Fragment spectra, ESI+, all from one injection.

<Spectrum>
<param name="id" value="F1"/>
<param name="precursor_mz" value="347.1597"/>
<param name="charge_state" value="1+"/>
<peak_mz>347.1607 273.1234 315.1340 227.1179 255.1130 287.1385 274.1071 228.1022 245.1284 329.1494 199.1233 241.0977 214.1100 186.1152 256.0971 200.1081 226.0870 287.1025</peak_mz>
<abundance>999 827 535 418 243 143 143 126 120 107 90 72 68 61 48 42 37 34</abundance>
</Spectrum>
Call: Ion C18H23N2O5+, likely [M+H]+ of C18H22N2O5; structure open. tR 2.3 min.
Peak assignments: m/z 347.1607 precursor | m/z 315.1340 C17H19N2O4+ (loss of CH4O) | m/z 287.1025 C15H15N2O4+ (loss of C3H8O) | m/z 273.1234 C15H17N2O3+ (loss of C3H6O2) | m/z 256.0971 C15H14NO3+ (loss of C3H9NO2) | m/z 255.1130 C15H15N2O2+ (loss of C3H8O3) | m/z 245.1284 C14H17N2O2+ | m/z 241.0977 C14H13N2O2+ | m/z 228.1022 C14H14NO2+ | m/z 227.1179 C14H15N2O+ | m/z 226.0870 C14H12NO2+ | m/z 200.1081 C13H14NO+ | m/z 199.1233 C13H15N2+

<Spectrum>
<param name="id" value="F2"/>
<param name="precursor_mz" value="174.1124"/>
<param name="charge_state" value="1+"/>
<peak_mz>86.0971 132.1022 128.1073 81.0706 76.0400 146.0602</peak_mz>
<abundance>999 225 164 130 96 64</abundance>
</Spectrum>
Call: Ion C8H16NO3+, likely [M+H]+ of C8H15NO3; structure open. Likely class: Carboxylic acids and derivatives. tR 2.3 min.
Ranked candidates for C8H15NO3 [M+H]+: N-acetyl-d-norleucine, CCCCC(NC(C)=O)C(=O)O, p=0.07 | N-acetyl-l-leucine, CC(=O)NC(CC(C)C)C(=O)O, p=0.04 | not listed, p=0.89
Peak assignments: m/z 132.1022 C6H14NO2+ (loss of C2H2O) | m/z 128.1073 C7H14NO+ (loss of CH2O2) | m/z 86.0971 C5H12N+ (loss of C3H4O3) | m/z 81.0706 C6H9+ (loss of C2H7NO3) | m/z 76.0400 C2H6NO2+ (loss of C6H10O)

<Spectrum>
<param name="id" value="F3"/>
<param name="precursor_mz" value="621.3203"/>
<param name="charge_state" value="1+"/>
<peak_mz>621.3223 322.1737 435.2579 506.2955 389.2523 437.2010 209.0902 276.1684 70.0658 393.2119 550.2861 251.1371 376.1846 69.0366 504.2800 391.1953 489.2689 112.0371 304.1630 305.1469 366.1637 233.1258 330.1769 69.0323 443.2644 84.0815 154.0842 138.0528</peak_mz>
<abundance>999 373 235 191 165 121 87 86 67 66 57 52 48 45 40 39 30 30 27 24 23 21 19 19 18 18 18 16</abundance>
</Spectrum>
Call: Ion C27H46N6NaO9+, likely [M+Na]+ of C27H46N6O9; structure open. Likely class: Polypeptides. tR 2.3 min.
Peak assignments: m/z 621.3223 precursor | m/z 550.2861 C24H41N5NaO8+ (loss of C3H5NO) | m/z 506.2955 C23H41N5NaO6+ | m/z 504.2800 C23H39N5NaO6+ | m/z 305.1469 C11H21N4O6+ | m/z 233.1258 C8H17N4O4+ | m/z 209.0902 C8H14N2NaO3+ | m/z 154.0842 C6H13NNaO2+ | m/z 138.0528 C5H9NNaO2+ | m/z 112.0371 C3H7NNaO2+ | m/z 84.0815 C5H10N+ | m/z 70.0658 C4H8N+

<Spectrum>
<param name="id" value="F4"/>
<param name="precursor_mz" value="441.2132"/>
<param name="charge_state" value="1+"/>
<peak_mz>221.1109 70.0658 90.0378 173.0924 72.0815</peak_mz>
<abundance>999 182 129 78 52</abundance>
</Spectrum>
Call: The ion is C24H33N4S2+. Likely class: Benzene and substituted derivatives. tR 2.3 min.
Peak assignments: m/z 221.1109 C12H17N2S+ | m/z 90.0378 C3H8NS+ | m/z 72.0815 C4H10N+ | m/z 70.0658 C4H8N+

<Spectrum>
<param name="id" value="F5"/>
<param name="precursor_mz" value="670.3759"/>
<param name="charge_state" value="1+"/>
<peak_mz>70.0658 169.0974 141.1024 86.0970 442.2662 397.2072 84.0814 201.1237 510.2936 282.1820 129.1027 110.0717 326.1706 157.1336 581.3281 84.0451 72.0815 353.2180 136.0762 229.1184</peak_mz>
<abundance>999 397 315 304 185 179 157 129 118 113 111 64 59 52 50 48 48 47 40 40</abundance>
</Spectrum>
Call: Ion C30H52N7O10+, likely [M+H]+ of C30H51N7O10; structure open. tR 2.3 min.
Peak assignments: m/z 510.2936 C24H40N5O7+ | m/z 353.2180 C16H33O8+ | m/z 282.1820 C14H24N3O3+ | m/z 229.1184 C10H17N2O4+ | m/z 201.1237 C9H17N2O3+ | m/z 169.0974 C8H13N2O2+ | m/z 157.1336 C8H17N2O+ | m/z 141.1024 C7H13N2O+ | m/z 136.0762 C8H10NO+ | m/z 129.1027 C6H13N2O+ | m/z 110.0717 C5H8N3+ | m/z 86.0970 C5H12N+ | m/z 84.0814 C5H10N+ | m/z 84.0451 C4H6NO+ | m/z 72.0815 C4H10N+ | m/z 70.0658 C4H8N+

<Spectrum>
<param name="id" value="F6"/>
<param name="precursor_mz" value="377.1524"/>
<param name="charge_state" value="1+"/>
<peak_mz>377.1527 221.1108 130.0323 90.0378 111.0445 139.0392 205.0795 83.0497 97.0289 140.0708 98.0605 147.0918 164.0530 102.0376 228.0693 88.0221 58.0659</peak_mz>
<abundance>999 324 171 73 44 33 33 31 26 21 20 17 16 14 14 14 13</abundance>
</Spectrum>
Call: Tentative composition C19H25N2O4S+. tR 2.4 min.
Peak assignments: m/z 377.1527 precursor | m/z 228.0693 C10H14NO3S+ | m/z 221.1108 C12H17N2S+ | m/z 205.0795 C11H13N2S+ | m/z 164.0530 C9H10NS+ | m/z 147.0918 C9H11N2+ | m/z 140.0708 C7H10NO2+ | m/z 139.0392 C7H7O3+ | m/z 130.0323 C5H8NOS+ | m/z 111.0445 C6H7O2+ | m/z 102.0376 C4H8NS+ | m/z 98.0605 C5H8NO+ | m/z 97.0289 C5H5O2+ | m/z 90.0378 C3H8NS+ | m/z 88.0221 C3H6NS+ | m/z 83.0497 C5H7O+ | m/z 58.0659 C3H8N+

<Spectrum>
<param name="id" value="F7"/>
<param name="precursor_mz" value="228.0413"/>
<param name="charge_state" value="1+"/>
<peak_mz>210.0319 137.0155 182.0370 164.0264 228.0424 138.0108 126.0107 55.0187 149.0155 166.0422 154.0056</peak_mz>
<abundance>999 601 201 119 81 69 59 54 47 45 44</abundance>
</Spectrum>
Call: Ion C10H11ClNO3+, likely [M+H]+ of C10H10ClNO3; structure open. tR 2.5 min.
Ranked candidates for C10H10ClNO3 [M+H]+: 4-(4-chlorophenyl)-4-hydroxyiminobutanoic acid, O=C(O)CCC(=NO)c1ccc(Cl)cc1, p=0.30 | 4-(4-chloroanilino)-4-oxobutanoic acid, O=C(O)CCC(=O)Nc1ccc(Cl)cc1, p=0.04 | not listed, p=0.66
Peak assignments: m/z 228.0424 precursor | m/z 210.0319 C10H9ClNO2+ (loss of H2O) | m/z 182.0370 C9H9ClNO+ (loss of CH2O2) | m/z 166.0422 C9H9ClN+ (loss of CH2O3) | m/z 164.0264 C9H7ClN+ (loss of CH2O2 + H2O) | m/z 154.0056 C7H5ClNO+ (loss of C3H6O2) | m/z 149.0155 C9H6Cl+ (loss of CH5NO3) | m/z 138.0108 C7H5ClN+ (loss of C3H6O3) | m/z 137.0155 C8H6Cl+ (loss of C2H5NO3) | m/z 126.0107 C6H5ClN+ | m/z 55.0187 C3H3O+

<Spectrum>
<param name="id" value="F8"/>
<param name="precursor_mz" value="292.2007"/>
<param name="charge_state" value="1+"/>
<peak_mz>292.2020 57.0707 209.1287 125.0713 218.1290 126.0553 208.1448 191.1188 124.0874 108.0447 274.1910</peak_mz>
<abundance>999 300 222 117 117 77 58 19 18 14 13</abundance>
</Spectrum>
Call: Ion C16H26N3O2+, likely [M+H]+ of C16H25N3O2; structure open. Likely class: Organonitrogen compounds. tR 2.5 min.
Peak assignments: m/z 292.2020 precursor | m/z 218.1290 C12H16N3O+ (loss of C4H10O) | m/z 209.1287 C11H17N2O2+ (loss of C5H9N) | m/z 208.1448 C11H18N3O+ (loss of C5H8O) | m/z 191.1188 C11H15N2O+ | m/z 126.0553 C6H8NO2+ | m/z 125.0713 C6H9N2O+ | m/z 124.0874 C6H10N3+ | m/z 108.0447 C6H6NO+ | m/z 57.0707 C4H9+

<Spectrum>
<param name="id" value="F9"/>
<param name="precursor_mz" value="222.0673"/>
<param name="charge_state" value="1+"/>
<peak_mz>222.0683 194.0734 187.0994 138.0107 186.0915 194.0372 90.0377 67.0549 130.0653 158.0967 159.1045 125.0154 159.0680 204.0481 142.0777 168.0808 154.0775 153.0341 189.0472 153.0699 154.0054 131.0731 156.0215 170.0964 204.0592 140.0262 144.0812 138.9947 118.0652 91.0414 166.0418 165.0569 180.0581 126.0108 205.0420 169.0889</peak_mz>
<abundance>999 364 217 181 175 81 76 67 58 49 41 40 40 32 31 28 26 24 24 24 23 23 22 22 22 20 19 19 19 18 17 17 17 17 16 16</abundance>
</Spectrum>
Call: The ion is C12H13ClNO+. tR 2.5 min.
Peak assignments: m/z 222.0683 precursor | m/z 205.0420 C12H10ClO+ (loss of NH3) | m/z 204.0592 C12H11ClN+ (loss of H2O) | m/z 194.0734 C11H13ClN+ (loss of CO) | m/z 194.0372 C10H9ClNO+ (loss of C2H4) | m/z 187.0994 C12H13NO+• | m/z 186.0915 C12H12NO+ (loss of HCl) | m/z 180.0581 C10H11ClN+ (loss of C2H2O) | m/z 170.0964 C12H12N+ (loss of HClO) | m/z 168.0808 C12H10N+ (loss of H3ClO) | m/z 166.0418 C9H9ClN+ (loss of C3H4O) | m/z 159.1045 C11H13N+• | m/z 159.0680 C10H9NO+• | m/z 158.0967 C11H12N+ (loss of CHClO) | m/z 156.0215 C7H7ClNO+ (loss of C5H6) | m/z 154.0054 C7H5ClNO+ (loss of C5H8) | m/z 153.0699 C12H9+ (loss of H4ClNO) | m/z 144.0812 C10H10N+ (loss of C2H3ClO) | m/z 140.0262 C7H7ClN+ (loss of C5H6O) | m/z 138.9947 C7H4ClO+ (loss of C5H9N) | m/z 138.0107 C7H5ClN+ (loss of C5H8O) | m/z 130.0653 C9H8N+ (loss of C3H5ClO) | m/z 126.0108 C6H5ClN+ (loss of C6H8O) | m/z 125.0154 C7H6Cl+ (loss of C5H7NO) | m/z 118.0652 C8H8N+ | m/z 67.0549 C5H7+

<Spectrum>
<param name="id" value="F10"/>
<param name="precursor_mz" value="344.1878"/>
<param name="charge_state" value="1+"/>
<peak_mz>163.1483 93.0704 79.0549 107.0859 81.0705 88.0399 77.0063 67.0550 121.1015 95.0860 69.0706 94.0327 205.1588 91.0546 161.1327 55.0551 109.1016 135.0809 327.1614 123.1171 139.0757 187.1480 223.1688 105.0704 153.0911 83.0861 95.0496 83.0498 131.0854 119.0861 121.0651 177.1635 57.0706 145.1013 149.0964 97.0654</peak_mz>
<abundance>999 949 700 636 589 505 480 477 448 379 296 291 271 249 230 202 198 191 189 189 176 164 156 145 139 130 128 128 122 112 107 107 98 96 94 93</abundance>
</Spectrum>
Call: Tentative composition C17H30NO4S+. tR 2.7 min.
Peak assignments: m/z 205.1588 C14H21O+ | m/z 187.1480 C14H19+ | m/z 163.1483 C12H19+ | m/z 161.1327 C12H17+ | m/z 153.0911 C9H13O2+ | m/z 149.0964 C10H13O+ | m/z 145.1013 C11H13+ | m/z 139.0757 C8H11O2+ | m/z 135.0809 C9H11O+ | m/z 131.0854 C10H11+ | m/z 123.1171 C9H15+ | m/z 121.1015 C9H13+ | m/z 121.0651 C8H9O+ | m/z 119.0861 C9H11+ | m/z 109.1016 C8H13+ | m/z 107.0859 C8H11+ | m/z 105.0704 C8H9+ | m/z 97.0654 C6H9O+ | m/z 95.0860 C7H11+ | m/z 95.0496 C6H7O+ | m/z 94.0327 C2H8NOS+ | m/z 93.0704 C7H9+ | m/z 91.0546 C7H7+ | m/z 88.0399 C3H6NO2+ | m/z 83.0861 C6H11+ | m/z 83.0498 C5H7O+ | m/z 81.0705 C6H9+ | m/z 79.0549 C6H7+ | m/z 77.0063 C2H5OS+ | m/z 69.0706 C5H9+ | m/z 67.0550 C5H7+ | m/z 57.0706 C4H9+ | m/z 55.0551 C4H7+

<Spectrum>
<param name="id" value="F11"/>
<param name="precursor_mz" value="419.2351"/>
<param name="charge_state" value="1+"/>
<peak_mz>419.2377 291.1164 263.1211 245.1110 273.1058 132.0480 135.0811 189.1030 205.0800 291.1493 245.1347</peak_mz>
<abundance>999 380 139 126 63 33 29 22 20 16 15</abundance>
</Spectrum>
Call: Not annotated. tR 2.7 min.

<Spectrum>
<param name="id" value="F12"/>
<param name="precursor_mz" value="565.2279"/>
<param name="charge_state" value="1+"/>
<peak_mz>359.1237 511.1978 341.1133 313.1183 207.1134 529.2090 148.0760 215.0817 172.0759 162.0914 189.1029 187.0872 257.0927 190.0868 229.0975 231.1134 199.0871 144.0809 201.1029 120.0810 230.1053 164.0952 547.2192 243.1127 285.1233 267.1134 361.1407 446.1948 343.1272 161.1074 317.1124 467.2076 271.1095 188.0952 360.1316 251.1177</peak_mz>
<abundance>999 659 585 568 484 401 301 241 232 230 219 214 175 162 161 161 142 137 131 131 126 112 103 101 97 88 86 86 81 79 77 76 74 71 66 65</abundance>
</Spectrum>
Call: Best formula C32H31F3N2O4 as [M+H]+; not identified further. tR 2.7 min.
Peak assignments: m/z 529.2090 C32H29F2NO4+• | m/z 361.1407 C24H19F2O+ | m/z 359.1237 C16H18F3N2O4+ | m/z 341.1133 C16H16F3N2O3+ | m/z 267.1134 C16H15N2O2+ | m/z 257.0927 C14H13N2O3+ | m/z 243.1127 C14H15N2O2+ | m/z 231.1134 C13H15N2O2+ | m/z 230.1053 C13H14N2O2+• | m/z 229.0975 C13H13N2O2+ | m/z 215.0817 C12H11N2O2+ | m/z 207.1134 C11H15N2O2+ | m/z 201.1029 C12H13N2O+ | m/z 199.0871 C12H11N2O+ | m/z 190.0868 C11H12NO2+ | m/z 189.1029 C11H13N2O+ | m/z 187.0872 C11H11N2O+ | m/z 172.0759 C11H10NO+ | m/z 164.0952 C9H12N2O+• | m/z 162.0914 C10H12NO+ | m/z 161.1074 C10H13N2+ | m/z 148.0760 C9H10NO+ | m/z 144.0809 C10H10N+ | m/z 120.0810 C8H10N+

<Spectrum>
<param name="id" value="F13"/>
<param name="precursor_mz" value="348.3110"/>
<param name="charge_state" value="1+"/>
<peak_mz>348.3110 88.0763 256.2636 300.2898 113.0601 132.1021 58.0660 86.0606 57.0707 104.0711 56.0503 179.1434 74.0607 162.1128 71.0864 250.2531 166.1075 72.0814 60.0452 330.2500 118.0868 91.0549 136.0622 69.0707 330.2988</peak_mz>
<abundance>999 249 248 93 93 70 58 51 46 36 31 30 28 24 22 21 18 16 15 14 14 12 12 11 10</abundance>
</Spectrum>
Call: The ion is C19H42NO4+. tR 2.8 min.
Peak assignments: m/z 348.3110 precursor | m/z 300.2898 C18H38NO2+ (loss of CH4O2) | m/z 256.2636 C16H34NO+ (loss of C3H8O3) | m/z 250.2531 C17H32N+ (loss of C2H10O4) | m/z 179.1434 C12H19O+ | m/z 166.1075 C6H16NO4+ | m/z 162.1128 C7H16NO3+ | m/z 132.1021 C6H14NO2+ | m/z 118.0868 C5H12NO2+ | m/z 113.0601 C6H9O2+ | m/z 104.0711 C4H10NO2+ | m/z 91.0549 C7H7+ | m/z 88.0763 C4H10NO+ | m/z 86.0606 C4H8NO+ | m/z 74.0607 C3H8NO+ | m/z 72.0814 C4H10N+ | m/z 71.0864 C5H11+ | m/z 69.0707 C5H9+ | m/z 60.0452 C2H6NO+ | m/z 58.0660 C3H8N+ | m/z 57.0707 C4H9+ | m/z 56.0503 C3H6N+

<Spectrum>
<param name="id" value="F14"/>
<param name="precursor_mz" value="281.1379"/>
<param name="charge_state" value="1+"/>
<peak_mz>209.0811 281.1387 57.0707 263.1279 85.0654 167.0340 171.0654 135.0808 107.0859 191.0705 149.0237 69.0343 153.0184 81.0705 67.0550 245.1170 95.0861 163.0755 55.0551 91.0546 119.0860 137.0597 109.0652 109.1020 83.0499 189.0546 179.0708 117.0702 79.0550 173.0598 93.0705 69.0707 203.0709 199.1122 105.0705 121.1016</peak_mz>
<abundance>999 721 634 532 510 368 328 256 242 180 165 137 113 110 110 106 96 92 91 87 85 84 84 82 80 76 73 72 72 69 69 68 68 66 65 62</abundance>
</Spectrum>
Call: The ion is C15H21O5+. tR 2.8 min.
Peak assignments: m/z 281.1387 precursor | m/z 263.1279 C15H19O4+ (loss of H2O) | m/z 209.0811 C11H13O4+ (loss of C4H8O) | m/z 203.0709 C12H11O3+ (loss of C3H10O2) | m/z 199.1122 C14H15O+ (loss of CH6O4) | m/z 191.0705 C11H11O3+ (loss of C4H10O2) | m/z 179.0708 C10H11O3+ | m/z 171.0654 C8H11O4+ | m/z 167.0340 C8H7O4+ | m/z 163.0755 C10H11O2+ | m/z 153.0184 C7H5O4+ | m/z 149.0237 C8H5O3+ | m/z 137.0597 C8H9O2+ | m/z 135.0808 C9H11O+ | m/z 121.1016 C9H13+ | m/z 119.0860 C9H11+ | m/z 117.0702 C9H9+ | m/z 109.1020 C8H13+ | m/z 109.0652 C7H9O+ | m/z 107.0859 C8H11+ | m/z 105.0705 C8H9+ | m/z 95.0861 C7H11+ | m/z 93.0705 C7H9+ | m/z 91.0546 C7H7+ | m/z 85.0654 C5H9O+ | m/z 83.0499 C5H7O+ | m/z 81.0705 C6H9+ | m/z 79.0550 C6H7+ | m/z 69.0707 C5H9+ | m/z 69.0343 C4H5O+ | m/z 67.0550 C5H7+ | m/z 57.0707 C4H9+ | m/z 55.0551 C4H7+

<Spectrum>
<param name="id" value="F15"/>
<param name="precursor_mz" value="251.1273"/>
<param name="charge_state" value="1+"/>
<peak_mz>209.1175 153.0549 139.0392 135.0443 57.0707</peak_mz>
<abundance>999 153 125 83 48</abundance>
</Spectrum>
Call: The ion is C14H19O4+. tR 2.8 min.
Ranked candidates: CCCCCc1oc(CCC(=O)O)c(C(=O)O)c1C as [M+H-H2O]+, p=0.12 | (7-methoxy-2,2-dimethyl-3,4-dihydrochromen-6-yl) acetate, COc1cc2c(cc1OC(C)=O)CCC(C)(C)O2 as [M+H]+, p=0.10 | not listed, p=0.78
Peak assignments: m/z 209.1175 C12H17O3+ (loss of C2H2O) | m/z 153.0549 C8H9O3+ (loss of C6H10O) | m/z 139.0392 C7H7O3+ | m/z 135.0443 C8H7O2+ | m/z 57.0707 C4H9+

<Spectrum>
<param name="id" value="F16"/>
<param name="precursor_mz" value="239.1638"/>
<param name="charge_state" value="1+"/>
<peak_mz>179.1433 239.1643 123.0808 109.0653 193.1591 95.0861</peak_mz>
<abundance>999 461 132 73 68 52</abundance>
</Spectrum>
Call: The ion is C14H23O3+. tR 3.0 min.
Peak assignments: m/z 239.1643 precursor | m/z 193.1591 C13H21O+ (loss of CH2O2) | m/z 179.1433 C12H19O+ (loss of C2H4O2) | m/z 123.0808 C8H11O+ | m/z 109.0653 C7H9O+ | m/z 95.0861 C7H11+

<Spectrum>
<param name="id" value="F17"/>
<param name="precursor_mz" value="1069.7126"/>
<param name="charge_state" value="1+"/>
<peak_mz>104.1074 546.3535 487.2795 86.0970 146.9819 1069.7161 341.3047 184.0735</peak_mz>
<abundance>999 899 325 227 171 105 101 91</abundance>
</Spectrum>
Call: The ion is C52H108N2NaO14P2+. Likely class: Glycerophospholipids. tR 3.0 min.
Peak assignments: m/z 1069.7161 precursor | m/z 146.9819 C2H5NaO4P+ | m/z 104.1074 C5H14NO+ | m/z 86.0970 C5H12N+

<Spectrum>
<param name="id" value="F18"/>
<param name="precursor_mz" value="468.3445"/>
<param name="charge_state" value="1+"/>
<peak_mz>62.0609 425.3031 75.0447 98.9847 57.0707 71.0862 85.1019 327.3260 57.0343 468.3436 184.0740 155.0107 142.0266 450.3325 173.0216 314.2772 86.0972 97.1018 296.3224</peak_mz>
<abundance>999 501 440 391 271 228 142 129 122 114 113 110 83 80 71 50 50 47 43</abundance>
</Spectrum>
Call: The ion is C23H51NO6P+. Likely class: Glycerophospholipids. tR 3.1 min.
Peak assignments: m/z 468.3436 precursor | m/z 425.3031 C21H46O6P+ (loss of C2H5N) | m/z 327.3260 C21H43O2+ | m/z 184.0740 C5H15NO4P+ | m/z 173.0216 C3H10O6P+ | m/z 155.0107 C3H8O5P+ | m/z 142.0266 C2H9NO4P+ | m/z 98.9847 H4O4P+ | m/z 97.1018 C7H13+ | m/z 86.0972 C5H12N+ | m/z 85.1019 C6H13+ | m/z 75.0447 C3H7O2+ | m/z 71.0862 C5H11+ | m/z 62.0609 C2H8NO+ | m/z 57.0707 C4H9+ | m/z 57.0343 C3H5O+

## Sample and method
Organism: Mus musculus
Acquired on: Q Exactive Plus
Preparation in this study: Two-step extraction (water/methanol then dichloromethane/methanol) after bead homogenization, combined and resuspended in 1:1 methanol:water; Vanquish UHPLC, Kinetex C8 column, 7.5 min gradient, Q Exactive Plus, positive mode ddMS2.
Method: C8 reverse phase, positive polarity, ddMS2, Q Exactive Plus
Material: plasma
Treatment: influenza A virus infection
Health: influenza
Latitude and longitude as deposited: 35.19 N, 97.44 W
Extract: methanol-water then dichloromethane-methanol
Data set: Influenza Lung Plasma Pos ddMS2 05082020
